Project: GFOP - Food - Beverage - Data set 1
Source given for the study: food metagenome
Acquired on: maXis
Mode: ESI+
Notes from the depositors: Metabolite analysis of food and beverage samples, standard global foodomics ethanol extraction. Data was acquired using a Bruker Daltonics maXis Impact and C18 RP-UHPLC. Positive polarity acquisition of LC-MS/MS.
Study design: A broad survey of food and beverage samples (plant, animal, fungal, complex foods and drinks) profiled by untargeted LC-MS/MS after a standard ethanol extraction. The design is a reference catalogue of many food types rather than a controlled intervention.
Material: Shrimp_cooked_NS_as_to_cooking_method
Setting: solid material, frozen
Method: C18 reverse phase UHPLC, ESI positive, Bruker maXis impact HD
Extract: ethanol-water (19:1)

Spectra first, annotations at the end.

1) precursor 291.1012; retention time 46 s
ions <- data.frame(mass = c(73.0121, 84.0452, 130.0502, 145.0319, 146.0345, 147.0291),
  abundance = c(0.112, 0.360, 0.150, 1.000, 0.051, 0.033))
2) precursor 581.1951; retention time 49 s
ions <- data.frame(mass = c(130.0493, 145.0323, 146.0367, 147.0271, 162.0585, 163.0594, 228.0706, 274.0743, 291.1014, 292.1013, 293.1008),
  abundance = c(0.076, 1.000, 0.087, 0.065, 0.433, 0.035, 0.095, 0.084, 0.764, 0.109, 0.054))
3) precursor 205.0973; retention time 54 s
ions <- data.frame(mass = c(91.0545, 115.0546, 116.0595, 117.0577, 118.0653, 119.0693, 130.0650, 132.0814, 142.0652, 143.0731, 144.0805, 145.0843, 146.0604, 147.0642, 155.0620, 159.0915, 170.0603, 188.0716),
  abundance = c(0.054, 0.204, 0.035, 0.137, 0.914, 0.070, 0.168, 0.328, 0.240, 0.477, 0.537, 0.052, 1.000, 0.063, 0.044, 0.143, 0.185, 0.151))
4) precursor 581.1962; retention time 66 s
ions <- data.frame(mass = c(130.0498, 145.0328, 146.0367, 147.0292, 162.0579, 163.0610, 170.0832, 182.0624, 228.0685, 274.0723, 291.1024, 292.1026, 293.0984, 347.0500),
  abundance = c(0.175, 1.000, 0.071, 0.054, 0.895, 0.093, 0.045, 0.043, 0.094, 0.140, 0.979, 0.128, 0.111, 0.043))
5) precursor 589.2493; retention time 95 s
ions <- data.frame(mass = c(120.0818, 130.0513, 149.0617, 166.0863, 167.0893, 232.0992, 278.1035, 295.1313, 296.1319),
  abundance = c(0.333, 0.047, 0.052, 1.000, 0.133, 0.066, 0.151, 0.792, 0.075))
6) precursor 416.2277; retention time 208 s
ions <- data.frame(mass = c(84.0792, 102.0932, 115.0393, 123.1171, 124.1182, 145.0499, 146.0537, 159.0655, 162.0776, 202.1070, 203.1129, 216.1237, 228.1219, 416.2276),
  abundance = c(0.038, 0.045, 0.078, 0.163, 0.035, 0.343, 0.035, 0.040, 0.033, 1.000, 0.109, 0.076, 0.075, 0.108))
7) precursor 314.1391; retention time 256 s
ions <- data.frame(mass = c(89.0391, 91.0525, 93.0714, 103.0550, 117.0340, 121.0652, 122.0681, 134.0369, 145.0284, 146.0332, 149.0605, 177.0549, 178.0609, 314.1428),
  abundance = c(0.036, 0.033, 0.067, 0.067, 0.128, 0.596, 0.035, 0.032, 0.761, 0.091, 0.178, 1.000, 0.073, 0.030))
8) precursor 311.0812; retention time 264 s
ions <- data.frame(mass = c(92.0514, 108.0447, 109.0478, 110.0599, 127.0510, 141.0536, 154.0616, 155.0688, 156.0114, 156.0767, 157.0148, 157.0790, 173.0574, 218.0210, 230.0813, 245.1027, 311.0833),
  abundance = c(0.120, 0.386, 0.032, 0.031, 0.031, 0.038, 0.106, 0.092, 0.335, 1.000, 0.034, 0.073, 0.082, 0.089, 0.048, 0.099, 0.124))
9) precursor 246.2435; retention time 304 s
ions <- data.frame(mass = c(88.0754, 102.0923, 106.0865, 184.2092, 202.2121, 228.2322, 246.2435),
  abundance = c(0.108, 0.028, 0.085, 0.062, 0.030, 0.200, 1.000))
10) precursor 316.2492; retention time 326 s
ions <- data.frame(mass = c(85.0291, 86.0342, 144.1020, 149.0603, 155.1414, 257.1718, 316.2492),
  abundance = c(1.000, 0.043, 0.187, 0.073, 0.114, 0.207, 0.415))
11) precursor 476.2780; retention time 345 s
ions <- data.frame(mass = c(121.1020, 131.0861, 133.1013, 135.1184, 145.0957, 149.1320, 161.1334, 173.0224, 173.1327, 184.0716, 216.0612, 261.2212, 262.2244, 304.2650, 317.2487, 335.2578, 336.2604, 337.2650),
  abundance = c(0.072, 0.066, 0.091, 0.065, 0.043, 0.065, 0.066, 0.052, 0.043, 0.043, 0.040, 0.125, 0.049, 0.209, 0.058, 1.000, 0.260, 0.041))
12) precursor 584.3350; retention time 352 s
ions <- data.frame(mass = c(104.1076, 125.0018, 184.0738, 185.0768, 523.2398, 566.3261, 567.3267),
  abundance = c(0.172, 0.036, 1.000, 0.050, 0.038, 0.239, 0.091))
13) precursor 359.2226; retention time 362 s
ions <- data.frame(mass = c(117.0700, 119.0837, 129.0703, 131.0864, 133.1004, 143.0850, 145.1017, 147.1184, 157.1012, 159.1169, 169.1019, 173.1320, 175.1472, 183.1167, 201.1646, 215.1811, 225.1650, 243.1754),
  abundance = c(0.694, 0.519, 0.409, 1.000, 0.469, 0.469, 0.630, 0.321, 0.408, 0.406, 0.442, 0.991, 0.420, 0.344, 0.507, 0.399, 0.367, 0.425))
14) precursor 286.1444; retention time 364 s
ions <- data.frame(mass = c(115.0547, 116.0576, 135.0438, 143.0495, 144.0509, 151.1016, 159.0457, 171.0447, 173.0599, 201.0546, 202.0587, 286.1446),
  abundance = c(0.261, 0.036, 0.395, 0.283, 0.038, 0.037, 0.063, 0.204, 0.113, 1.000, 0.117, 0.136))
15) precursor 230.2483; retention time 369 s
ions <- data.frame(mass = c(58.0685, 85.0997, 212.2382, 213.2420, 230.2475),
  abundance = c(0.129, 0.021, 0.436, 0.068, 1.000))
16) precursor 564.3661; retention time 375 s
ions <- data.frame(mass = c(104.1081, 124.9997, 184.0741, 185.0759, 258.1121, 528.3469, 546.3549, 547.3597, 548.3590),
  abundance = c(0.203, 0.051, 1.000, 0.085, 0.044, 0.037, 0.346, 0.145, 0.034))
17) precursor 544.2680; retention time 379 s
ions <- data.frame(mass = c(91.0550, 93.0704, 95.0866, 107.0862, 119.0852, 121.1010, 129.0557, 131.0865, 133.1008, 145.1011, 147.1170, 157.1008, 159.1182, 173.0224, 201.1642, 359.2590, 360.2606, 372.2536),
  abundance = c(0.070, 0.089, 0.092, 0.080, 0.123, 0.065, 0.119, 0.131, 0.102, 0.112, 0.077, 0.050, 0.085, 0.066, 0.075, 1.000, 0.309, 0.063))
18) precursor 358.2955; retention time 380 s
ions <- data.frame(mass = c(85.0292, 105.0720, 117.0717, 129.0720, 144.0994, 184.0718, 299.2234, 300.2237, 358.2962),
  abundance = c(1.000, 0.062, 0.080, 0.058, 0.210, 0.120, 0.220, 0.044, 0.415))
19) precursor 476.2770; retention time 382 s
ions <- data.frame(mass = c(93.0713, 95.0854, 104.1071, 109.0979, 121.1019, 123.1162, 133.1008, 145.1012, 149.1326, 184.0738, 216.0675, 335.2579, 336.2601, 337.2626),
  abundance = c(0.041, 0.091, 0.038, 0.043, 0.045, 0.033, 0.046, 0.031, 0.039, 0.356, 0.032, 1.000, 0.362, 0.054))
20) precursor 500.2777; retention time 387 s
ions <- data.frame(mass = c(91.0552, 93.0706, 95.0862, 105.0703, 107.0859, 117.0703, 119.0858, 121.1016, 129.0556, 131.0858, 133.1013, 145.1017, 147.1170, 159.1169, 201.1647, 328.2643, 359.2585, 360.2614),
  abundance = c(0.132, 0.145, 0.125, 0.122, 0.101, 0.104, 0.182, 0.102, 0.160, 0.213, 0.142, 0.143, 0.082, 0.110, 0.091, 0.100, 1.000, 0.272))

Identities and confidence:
1 (291.1012): [M+H]+, C11H18N2O5S, C=CCSCC(NC(=O)CCC(N)C(=O)O)C(=O)O, Glutamyl-S-allylcysteine [level 2]. Belongs to Organic acids and derivatives / Carboxylic acids and derivatives.
Fragment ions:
84.0452 C4H6NO+
130.0502 C5H8NO3+ (piece *C(=O)CCC(N)C(=O)O)
145.0319 C6H9O2S+ (piece *C(CSCC=C)C(=O)O)
2 (581.1951): Ion formula C22H37N4O10S2+; adduct and structure open. Class: Carboxylic acids and derivatives.
Fragment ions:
130.0493 C5H8NO3+
145.0323 C6H9O2S+
147.0271 C9H7S+
162.0585 C6H12NO2S+
292.1013 C15H18NO3S+
293.1008 C19H17OS+
3 (205.0973): Neutral formula C11H12N2O2 ([M+H]+); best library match Tryptophan, SMILES NC(Cc1c[nH]c2ccccc12)C(=O)O. (Organoheterocyclic compounds / Indoles and derivatives).
Fragment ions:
91.0545 C7H7+
115.0546 C9H7+
117.0577 C8H7N+•
118.0653 C8H8N+ (piece *c1c[nH]c2ccccc12)
130.0650 C9H8N+ indolylmethyl (quinolinium)
132.0814 C9H10N+ (piece *Cc1c[nH]c2ccccc12)
142.0652 C10H8N+
143.0731 C10H9N+•
144.0805 C10H10N+
146.0604 C9H8NO+
159.0915 C10H11N2+ tryptophan immonium
170.0603 C11H8NO+
188.0716 C11H10NO2+
4 (581.1962): Ion formula C22H37N4O10S2+; adduct and structure open. Class: Carboxylic acids and derivatives.
Fragment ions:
130.0498 C5H8NO3+
145.0328 C6H9O2S+
162.0579 C6H12NO2S+
292.1026 C11H18NO8+
293.0984 C10H17N2O8+
5 (589.2493): Ion formula C28H37N4O10+; adduct and structure open. Class: Carboxylic acids and derivatives.
Fragment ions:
120.0818 C8H10N+
166.0863 C9H12NO2+
278.1035 C14H16NO5+
295.1313 C17H17N3O2+•
6 (416.2277): Likely formula C20H33NO8 ([M+H]+, ion C20H34NO8+).
Fragment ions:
115.0393 C5H7O3+
123.1171 C9H15+
145.0499 C6H9O4+
159.0655 C7H11O4+
202.1070 C9H16NO4+
216.1237 C10H18NO4+
416.2276 precursor
Possible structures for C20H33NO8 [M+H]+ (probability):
COC(=O)CCC(=O)OC1CC(C)(C)N(CCOC(=O)CCC(=O)O)C(C)(C)C1 (in silico): 21%
not listed: 79%
7 (314.1391): C18H19NO4, seen as [M+H]+. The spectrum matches feruloyltyramine, COc1cc(C=CC(=O)NCCc2ccc(O)cc2)ccc1O (MSI level 2). Class: Benzenoids / Phenols.
Fragment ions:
89.0391 C7H5+
103.0550 C8H7+
117.0340 C8H5O+
121.0652 C8H9O+ (piece *CCc1ccc(O)cc1)
145.0284 C9H5O2+
149.0605 C9H9O2+ (piece *C=Cc1ccc(O)c(OC)c1)
177.0549 C10H9O3+ feruloyl acylium
314.1428 precursor
8 (311.0812): Ion formula C12H15N4O4S+; adduct and structure open. Class: Benzene and substituted derivatives.
Fragment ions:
108.0447 C6H6NO+
154.0616 C6H8N3O2+
156.0114 C6H6NO2S+
156.0767 C6H10N3O2+
311.0833 precursor
9 (246.2435): Ion formula C14H32NO2+; adduct and structure open. Class: Fatty Acyls.
Fragment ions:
228.2322 C14H30NO+
246.2435 precursor
10 (316.2492): Ion formula C17H34NO4+; adduct and structure open. Class: Fatty Acyls.
Fragment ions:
85.0291 C4H5O2+
144.1020 C7H14NO2+
149.0603 C9H9O2+
316.2492 precursor
11 (476.2780): Level 3: LPE 18:3 | C23H42NO7P | [M+H]+.
Fragment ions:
121.1020 C9H13+
131.0861 C10H11+
133.1013 C10H13+
149.1320 C11H17+
161.1334 C12H17+
173.1327 C13H17+
261.2212 C18H29O+
304.2650 C20H34NO+
317.2487 C21H33O2+
335.2578 C21H35O3+
12 (584.3350): Likely formula C30H50NO8P ([M+H]+, ion C30H51NO8P+). Class: Glycerophospholipids.
Fragment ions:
104.1076 C5H14NO+
566.3261 C30H49NO7P+
13 (359.2226): Ion formula C22H31O4+; adduct and structure open.
Fragment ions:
117.0700 C9H9+
129.0703 C10H9+
131.0864 C10H11+
143.0850 C11H11+
145.1017 C11H13+
157.1012 C12H13+
159.1169 C12H15+
169.1019 C13H13+
173.1320 C13H17+
183.1167 C14H15+
201.1646 C15H21+
225.1650 C17H21+
243.1754 C17H23O+
14 (286.1444): Putatively Piperine (C17H19NO3, [M+H]+): O=C(C=CC=Cc1ccc2c(c1)OCO2)N1CCCCC1. (Alkaloids and derivatives).
Fragment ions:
115.0547 C9H7+
135.0438 C8H7O2+
143.0495 C10H7O+
171.0447 C11H7O2+
173.0599 C11H9O2+ (piece *C=CC=Cc1ccc2c(c1)OCO2)
201.0546 C12H9O3+ (piece *C(=O)C=CC=Cc1ccc2c(c1)OCO2)
286.1446 precursor
15 (230.2483): Likely formula C14H31NO ([M+H]+, ion C14H32NO+).
Fragment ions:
212.2382 C14H30N+
230.2475 precursor
Possible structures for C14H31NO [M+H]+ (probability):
12-(dimethylamino)dodecan-6-ol, CCCCCC(O)CCCCCCN(C)C: 9%
CCCCCCCCC(CN(C)C)C(C)O (in silico): 6%
1-(undecylamino)propan-2-ol, CCCCCCCCCCCNCC(C)O: 5%
not listed: 80%
16 (564.3661): Lipid PC 20:1 (C28H54NO8P, [M+H]+); chains and positions are not fixed.
Fragment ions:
104.1081 C5H14NO+
124.9997 C2H6O4P+
258.1121 C15H16NO3+
546.3549 C28H53NO7P+
17 (544.2680): Ion formula C26H43NO9P+; adduct and structure open. Class: Glycerophospholipids.
Fragment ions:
91.0550 C7H7+
93.0704 C7H9+
95.0866 C7H11+
107.0862 C8H11+
119.0852 C9H11+
121.1010 C9H13+
129.0557 C6H9O3+
131.0865 C10H11+
133.1008 C10H13+
145.1011 C11H13+
147.1170 C11H15+
157.1008 C12H13+
173.0224 C3H10O6P+
201.1642 C15H21+
359.2590 C23H35O3+
372.2536 C23H34NO3+
18 (358.2955): Ion formula C20H40NO4+; adduct and structure open. Another ion of the same compound would help confirm this.
Fragment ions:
85.0292 C4H5O2+
299.2234 C17H31O4+
358.2962 precursor
19 (476.2770): Ion formula C23H43NO7P+; adduct and structure open. Class: Glycerophospholipids.
Fragment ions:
95.0854 C7H11+
121.1019 C9H13+
133.1008 C10H13+
335.2579 C21H35O3+
20 (500.2777): Level 3: LPE 20:5 | C25H42NO7P | [M+H]+.
Fragment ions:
91.0552 C7H7+
93.0706 C7H9+
95.0862 C7H11+
105.0703 C8H9+
107.0859 C8H11+
117.0703 C9H9+
119.0858 C9H11+
121.1016 C9H13+
129.0556 C6H9O3+
131.0858 C10H11+
133.1013 C10H13+
145.1017 C11H13+
147.1170 C11H15+
159.1169 C12H15+
201.1647 C15H21+
328.2643 C22H34NO+
359.2585 C23H35O3+
